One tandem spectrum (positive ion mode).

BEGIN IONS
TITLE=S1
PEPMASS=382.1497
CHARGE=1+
121.027 9 C7H5O2+
129.069 8 C10H9+
146.070 8
147.009 8
157.063 28 C11H9O+
179.035 15 C9H7O4+
185.058 32 C12H9O2+
187.036 8
188.045 18
189.049 14
199.040 10 C12H7O3+
199.075 24 C13H11O2+
202.062 12
203.070 14 C12H11O3+
213.055 94
214.056 18
217.084 16 C13H13O3+
221.058 7 C15H9O2+
231.067 8 C13H11O4+
237.053 8 C15H9O3+
241.049 29
245.076 19
255.067 21 C15H11O4+
273.075 100 C15H13O5+
274.074 7
283.058 7 C16H11O5+ loss of C2H13NO3
291.086 15 C15H15O6+ loss of C3H9NO2
365.131 8
END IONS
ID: Likely formula C18H20O8 ([M+NH4]+, ion C18H24NO8+). Likely class: Naphthopyrans. Retention time: 189 s.
Ranked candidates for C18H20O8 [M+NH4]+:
COC(=O)CC1CC2(OC)C(=O)c3cccc(O)c3C(=O)C2(O)C(C)O1: 0.31
COC(=O)CC1CC2(C(=O)c3c(O)cccc3C2(O)C(=O)OC)C(C)O1: 0.06
something else: 0.63

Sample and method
MS platform: Maxis II HD Bruker q-TOF
Material: methyl 2-(9,10a-dihydroxy-4a-methoxy-1-methyl-5,10-dioxo-3,4-dihydro-1H-benzo[g]isochromen-3-yl)acetate
Run type: standard
Study: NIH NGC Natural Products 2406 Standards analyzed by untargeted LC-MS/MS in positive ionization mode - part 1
